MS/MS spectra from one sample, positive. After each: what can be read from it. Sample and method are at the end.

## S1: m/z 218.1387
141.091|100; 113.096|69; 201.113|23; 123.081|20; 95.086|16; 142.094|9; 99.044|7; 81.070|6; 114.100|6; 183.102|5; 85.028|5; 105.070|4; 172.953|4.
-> Composition C10H20NO4+; not identified further. Confidence 1.00. Observed at 3.3 min.
Peak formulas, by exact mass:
  81.070 = C6H9+
  85.028 = C4H5O2+
  95.086 = C7H11+
  99.044 = C5H7O2+
  105.070 = C8H9+
  113.096 = C7H13O+
  123.081 = C8H11O+
  141.091 = C8H13O2+
  183.102 = C10H15O3+
  201.113 = C10H17O4+

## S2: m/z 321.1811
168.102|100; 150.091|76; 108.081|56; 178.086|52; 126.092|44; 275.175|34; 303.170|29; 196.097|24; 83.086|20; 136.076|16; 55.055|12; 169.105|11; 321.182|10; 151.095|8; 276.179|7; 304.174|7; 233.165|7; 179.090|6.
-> Ion C17H25N2O4+, likely [M+H]+ of C17H24N2O4; structure open. Confidence 0.92. Observed at 3.3 min.
Peak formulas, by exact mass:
  55.055 = C4H7+
  83.086 = C6H11+
  108.081 = C7H10N+
  126.092 = C7H12NO+
  136.076 = C8H10NO+
  150.091 = C9H12NO+
  168.102 = C9H14NO2+
  178.086 = C10H12NO2+
  196.097 = C10H14NO3+
  233.165 = C14H21N2O+
  275.175 = C16H23N2O2+
  303.170 = C17H23N2O3+
  321.182 = precursor

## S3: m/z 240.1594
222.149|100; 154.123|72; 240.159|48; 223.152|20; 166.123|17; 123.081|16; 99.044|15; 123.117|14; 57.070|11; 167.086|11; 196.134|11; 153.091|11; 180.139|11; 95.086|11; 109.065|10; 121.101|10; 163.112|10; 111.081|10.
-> Ion C13H22NO3+, likely [M+H]+ of C13H21NO3; structure open. Confidence 0.78. Observed at 3.3 min.
Peak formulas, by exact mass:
  57.070 = C4H9+
  95.086 = C7H11+
  99.044 = C5H7O2+
  109.065 = C7H9O+
  111.081 = C7H11O+
  121.101 = C9H13+
  123.081 = C8H11O+
  123.117 = C9H15+
  153.091 = C9H13O2+
  154.123 = C9H16NO+
  163.112 = C11H15O+
  166.123 = C10H16NO+
  180.139 = C11H18NO+
  196.134 = C11H18NO2+
  222.149 = C13H20NO2+
  240.159 = precursor

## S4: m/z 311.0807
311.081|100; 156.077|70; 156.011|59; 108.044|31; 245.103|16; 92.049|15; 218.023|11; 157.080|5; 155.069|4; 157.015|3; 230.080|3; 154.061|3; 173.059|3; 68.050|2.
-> [M+H]+ of Sulfadimethoxine (C12H14N4O4S); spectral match. COc1cc(NS(=O)(=O)c2ccc(N)cc2)nc(OC)n1 Alternative with the same formula: Sulfadoxine (COc1ncnc(NS(=O)(=O)c2ccc(N)cc2)c1OC). (Benzene and substituted derivatives). Observed at 3.4 min.
Peak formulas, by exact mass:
  92.049 = C6H6N+
  108.044 = C6H6NO+
  154.061 = C6H8N3O2+
  156.011 = C6H6NO2S+
  156.077 = C6H10N3O2+
  218.023 = C6H8N3O4S+
  245.103 = C12H13N4O2+
  311.081 = precursor

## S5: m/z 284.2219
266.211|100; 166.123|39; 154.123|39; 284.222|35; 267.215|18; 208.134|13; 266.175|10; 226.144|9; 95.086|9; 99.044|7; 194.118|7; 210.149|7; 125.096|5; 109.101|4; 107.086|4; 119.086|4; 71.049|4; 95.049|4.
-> Composition C16H30NO3+; not identified further. Confidence 0.99. Observed at 3.4 min.
Peak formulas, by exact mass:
  71.049 = C4H7O+
  95.086 = C7H11+
  99.044 = C5H7O2+
  107.086 = C8H11+
  109.101 = C8H13+
  119.086 = C9H11+
  125.096 = C8H13O+
  154.123 = C9H16NO+
  166.123 = C10H16NO+
  210.149 = C12H20NO2+
  226.144 = C12H20NO3+
  266.211 = C16H28NO2+
  284.222 = precursor

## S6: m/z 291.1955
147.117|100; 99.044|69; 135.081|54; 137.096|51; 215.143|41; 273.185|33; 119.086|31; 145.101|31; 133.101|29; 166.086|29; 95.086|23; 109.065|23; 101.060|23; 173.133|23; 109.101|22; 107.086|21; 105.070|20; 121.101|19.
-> Composition C18H27O3+; not identified further. Confidence 1.00. Observed at 3.4 min.
Peak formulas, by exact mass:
  95.086 = C7H11+
  99.044 = C5H7O2+
  101.060 = C5H9O2+
  105.070 = C8H9+
  107.086 = C8H11+
  109.065 = C7H9O+
  109.101 = C8H13+
  119.086 = C9H11+
  121.101 = C9H13+
  133.101 = C10H13+
  135.081 = C9H11O+
  137.096 = C9H13O+
  145.101 = C11H13+
  147.117 = C11H15+
  173.133 = C13H17+
  215.143 = C15H19O+
  273.185 = C18H25O2+

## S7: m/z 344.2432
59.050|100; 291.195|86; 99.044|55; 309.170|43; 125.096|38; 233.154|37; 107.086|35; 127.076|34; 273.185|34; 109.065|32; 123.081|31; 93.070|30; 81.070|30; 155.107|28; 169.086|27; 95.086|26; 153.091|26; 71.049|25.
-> Composition C18H34NO5+; not identified further. Confidence 0.98. Observed at 3.4 min.
Peak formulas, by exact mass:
  59.050 = C3H7O+
  71.049 = C4H7O+
  81.070 = C6H9+
  93.070 = C7H9+
  95.086 = C7H11+
  99.044 = C5H7O2+
  107.086 = C8H11+
  109.065 = C7H9O+
  123.081 = C8H11O+
  125.096 = C8H13O+
  127.076 = C7H11O2+
  153.091 = C9H13O2+
  155.107 = C9H15O2+
  169.086 = C9H13O3+
  233.154 = C15H21O2+
  273.185 = C18H25O2+
  291.195 = C18H27O3+

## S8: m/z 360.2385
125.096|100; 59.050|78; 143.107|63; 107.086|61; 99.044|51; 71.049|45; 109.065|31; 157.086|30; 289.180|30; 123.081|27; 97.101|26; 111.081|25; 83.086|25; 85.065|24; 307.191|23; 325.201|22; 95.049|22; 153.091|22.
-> Ion C18H34NO6+, likely [M+NH4]+ of C18H30O6; structure open. Confidence 0.98. Observed at 3.5 min.
Peak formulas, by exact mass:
  59.050 = C3H7O+
  71.049 = C4H7O+
  83.086 = C6H11+
  85.065 = C5H9O+
  95.049 = C6H7O+
  97.101 = C7H13+
  99.044 = C5H7O2+
  107.086 = C8H11+
  109.065 = C7H9O+
  111.081 = C7H11O+
  123.081 = C8H11O+
  125.096 = C8H13O+
  143.107 = C8H15O2+
  153.091 = C9H13O2+
  157.086 = C8H13O3+
  289.180 = C18H25O3+
  307.191 = C18H27O4+
  325.201 = C18H29O5+

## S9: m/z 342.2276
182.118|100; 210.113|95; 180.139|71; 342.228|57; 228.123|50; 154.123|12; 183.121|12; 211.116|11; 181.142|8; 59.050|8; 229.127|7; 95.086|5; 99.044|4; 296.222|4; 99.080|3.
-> Ion C18H32NO5+, likely [M+H]+ of C18H31NO5; structure open. Class: Carboxylic acids and derivatives. Confidence 0.86. Observed at 3.5 min.
Peak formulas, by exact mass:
  59.050 = C3H7O+
  95.086 = C7H11+
  154.123 = C9H16NO+
  180.139 = C11H18NO+
  182.118 = C10H16NO2+
  210.113 = C11H16NO3+
  228.123 = C11H18NO4+
  342.228 = precursor

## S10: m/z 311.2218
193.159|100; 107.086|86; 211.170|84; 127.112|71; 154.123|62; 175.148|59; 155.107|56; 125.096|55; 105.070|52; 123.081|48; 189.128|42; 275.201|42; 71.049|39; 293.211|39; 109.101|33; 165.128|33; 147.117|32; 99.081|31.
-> Composition C18H31O4+; not identified further. Confidence 1.00. Observed at 3.5 min.
Peak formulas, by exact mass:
  71.049 = C4H7O+
  99.081 = C6H11O+
  105.070 = C8H9+
  107.086 = C8H11+
  109.101 = C8H13+
  123.081 = C8H11O+
  125.096 = C8H13O+
  127.112 = C8H15O+
  147.117 = C11H15+
  155.107 = C9H15O2+
  165.128 = C11H17O+
  175.148 = C13H19+
  193.159 = C13H21O+
  211.170 = C13H23O2+
  275.201 = C18H27O2+
  293.211 = C18H29O3+

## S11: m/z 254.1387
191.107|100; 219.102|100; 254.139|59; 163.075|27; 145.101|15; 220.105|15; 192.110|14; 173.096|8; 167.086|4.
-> C13H16O4, seen as [M+NH4]+; assigned to Ibuprofen carboxy acid, CC(Cc1ccc(C(C)C(=O)O)cc1)C(=O)O. Class: Phenylpropanoic acids. Confidence 0.92. Observed at 3.5 min.
Peak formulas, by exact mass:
  145.101 = C11H13+
  163.075 = C10H11O2+
  173.096 = C12H13O+
  191.107 = C12H15O2+
  219.102 = C13H15O3+
  254.139 = precursor
Chance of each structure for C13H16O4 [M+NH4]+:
  Ibuprofen carboxy acid, CC(Cc1ccc(C(C)C(=O)O)cc1)C(=O)O (92%)
  none of these (8%)

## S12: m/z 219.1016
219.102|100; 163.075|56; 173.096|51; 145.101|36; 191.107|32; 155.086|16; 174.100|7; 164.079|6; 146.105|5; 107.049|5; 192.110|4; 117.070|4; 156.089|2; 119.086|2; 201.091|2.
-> Composition C13H15O3+; not identified further. Class: Phenylpropanoic acids. Confidence 1.00. Observed at 3.5 min.
Peak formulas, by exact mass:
  107.049 = C7H7O+
  117.070 = C9H9+
  145.101 = C11H13+
  155.086 = C12H11+
  163.075 = C10H11O2+
  173.096 = C12H13O+
  191.107 = C12H15O2+
  219.102 = precursor

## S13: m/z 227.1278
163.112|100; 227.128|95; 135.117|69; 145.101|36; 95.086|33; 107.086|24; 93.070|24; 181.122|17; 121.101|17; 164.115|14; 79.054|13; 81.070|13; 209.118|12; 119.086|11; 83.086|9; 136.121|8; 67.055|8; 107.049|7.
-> Level 3: related to the [M+H]+ ion of Dodecanedioic acid, O=C(O)CCCCCCCCCCC(=O)O, with -H4 (-4.0313 Da). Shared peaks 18, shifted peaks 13. So [M+H]+ of C12H18O4. The scaffold is a hypothesis. Observed at 3.5 min.
Peak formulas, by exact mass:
  67.055 = C5H7+
  79.054 = C6H7+
  81.070 = C6H9+
  83.086 = C6H11+
  93.070 = C7H9+
  95.086 = C7H11+
  107.049 = C7H7O+
  107.086 = C8H11+
  119.086 = C9H11+
  121.101 = C9H13+
  135.117 = C10H15+
  145.101 = C11H13+
  163.112 = C11H15O+
  181.122 = C11H17O2+
  209.118 = C12H17O3+
  227.128 = precursor

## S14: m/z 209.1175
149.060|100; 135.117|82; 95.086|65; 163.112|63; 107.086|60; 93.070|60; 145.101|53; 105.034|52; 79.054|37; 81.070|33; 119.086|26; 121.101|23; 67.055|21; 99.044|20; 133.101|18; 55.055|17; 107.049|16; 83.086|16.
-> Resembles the [M+H]+ spectrum of Dihydroactinidiolide (CC1(C)CCCC2(C)OC(=O)C=C12, m/z 181.1223); the precursor differs by +CO. 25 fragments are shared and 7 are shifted. Ion C12H17O3+, neutral C12H16O3. The formula is firmer than the structure. Observed at 3.5 min.
Peak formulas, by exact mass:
  55.055 = C4H7+
  67.055 = C5H7+
  79.054 = C6H7+
  81.070 = C6H9+
  93.070 = C7H9+
  95.086 = C7H11+
  105.034 = C7H5O+
  107.049 = C7H7O+
  107.086 = C8H11+
  119.086 = C9H11+
  121.101 = C9H13+
  135.117 = C10H15+
  145.101 = C11H13+
  149.060 = C9H9O2+
  163.112 = C11H15O+

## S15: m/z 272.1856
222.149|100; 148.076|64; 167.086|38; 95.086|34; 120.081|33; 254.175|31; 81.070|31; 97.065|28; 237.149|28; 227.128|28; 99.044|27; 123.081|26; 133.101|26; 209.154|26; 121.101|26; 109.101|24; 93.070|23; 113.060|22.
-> Composition C14H26NO4+; not identified further. Confidence 0.96. Observed at 3.5 min.
Peak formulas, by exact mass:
  81.070 = C6H9+
  93.070 = C7H9+
  95.086 = C7H11+
  97.065 = C6H9O+
  99.044 = C5H7O2+
  109.101 = C8H13+
  113.060 = C6H9O2+
  121.101 = C9H13+
  123.081 = C8H11O+
  133.101 = C10H13+
  209.154 = C13H21O2+
  222.149 = C13H20NO2+
  227.128 = C12H19O4+
  237.149 = C14H21O3+
  254.175 = C14H24NO3+

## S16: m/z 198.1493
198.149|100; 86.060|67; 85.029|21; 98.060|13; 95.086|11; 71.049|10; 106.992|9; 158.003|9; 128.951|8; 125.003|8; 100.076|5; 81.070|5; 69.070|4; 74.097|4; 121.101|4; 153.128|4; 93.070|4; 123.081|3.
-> Composition C11H20NO2+; not identified further. Confidence 0.99. Observed at 3.6 min.
Peak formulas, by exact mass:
  69.070 = C5H9+
  71.049 = C4H7O+
  74.097 = C4H12N+
  81.070 = C6H9+
  85.029 = C4H5O2+
  86.060 = C4H8NO+
  93.070 = C7H9+
  95.086 = C7H11+
  98.060 = C5H8NO+
  100.076 = C5H10NO+
  121.101 = C9H13+
  123.081 = C8H11O+
  153.128 = C10H17O+
  198.149 = precursor

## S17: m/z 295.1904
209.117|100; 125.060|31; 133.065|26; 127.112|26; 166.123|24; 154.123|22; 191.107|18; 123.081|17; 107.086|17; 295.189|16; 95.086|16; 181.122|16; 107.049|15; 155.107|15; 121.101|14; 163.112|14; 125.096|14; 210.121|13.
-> Composition C17H27O4+; not identified further. Confidence 1.00. Observed at 3.6 min.
Peak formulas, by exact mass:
  95.086 = C7H11+
  107.049 = C7H7O+
  107.086 = C8H11+
  121.101 = C9H13+
  123.081 = C8H11O+
  125.060 = C7H9O2+
  125.096 = C8H13O+
  127.112 = C8H15O+
  133.065 = C9H9O+
  155.107 = C9H15O2+
  163.112 = C11H15O+
  181.122 = C11H17O2+
  191.107 = C12H15O2+
  209.117 = C12H17O3+
  295.189 = precursor

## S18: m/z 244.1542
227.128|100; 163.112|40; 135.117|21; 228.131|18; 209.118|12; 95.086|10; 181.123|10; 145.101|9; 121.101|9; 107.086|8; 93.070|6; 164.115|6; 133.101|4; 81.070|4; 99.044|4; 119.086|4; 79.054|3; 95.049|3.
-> Composition C12H22NO4+; not identified further. Confidence 1.00. Observed at 3.6 min.
Peak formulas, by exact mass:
  93.070 = C7H9+
  95.086 = C7H11+
  107.086 = C8H11+
  121.101 = C9H13+
  133.101 = C10H13+
  135.117 = C10H15+
  145.101 = C11H13+
  163.112 = C11H15O+
  181.123 = C11H17O2+
  209.118 = C12H17O3+
  227.128 = C12H19O4+

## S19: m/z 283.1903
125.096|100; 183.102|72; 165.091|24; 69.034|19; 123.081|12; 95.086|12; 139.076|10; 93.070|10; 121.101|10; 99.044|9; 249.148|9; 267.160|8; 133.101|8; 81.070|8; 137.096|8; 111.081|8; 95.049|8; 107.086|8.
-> Ion C16H27O4+, likely [M+H]+ of C16H26O4; structure open. Confidence 0.85. Observed at 3.6 min.
Peak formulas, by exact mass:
  69.034 = C4H5O+
  81.070 = C6H9+
  93.070 = C7H9+
  95.049 = C6H7O+
  95.086 = C7H11+
  99.044 = C5H7O2+
  107.086 = C8H11+
  111.081 = C7H11O+
  121.101 = C9H13+
  123.081 = C8H11O+
  125.096 = C8H13O+
  133.101 = C10H13+
  137.096 = C9H13O+
  139.076 = C8H11O2+
  165.091 = C10H13O2+
  183.102 = C10H15O3+
  249.148 = C15H21O3+
  267.160 = C15H23O4+

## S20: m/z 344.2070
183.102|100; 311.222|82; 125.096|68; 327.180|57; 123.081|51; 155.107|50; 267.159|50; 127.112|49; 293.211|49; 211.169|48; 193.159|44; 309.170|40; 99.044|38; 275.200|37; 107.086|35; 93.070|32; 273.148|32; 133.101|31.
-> Composition C17H30NO6+; not identified further. Confidence 0.94. Observed at 3.6 min.
Peak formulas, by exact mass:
  93.070 = C7H9+
  99.044 = C5H7O2+
  107.086 = C8H11+
  123.081 = C8H11O+
  125.096 = C8H13O+
  127.112 = C8H15O+
  133.101 = C10H13+
  155.107 = C9H15O2+
  183.102 = C10H15O3+
  193.159 = C13H21O+
  211.169 = C13H23O2+
  267.159 = C15H23O4+
  273.148 = C17H21O3+
  309.170 = C17H25O5+
  327.180 = C17H27O6+

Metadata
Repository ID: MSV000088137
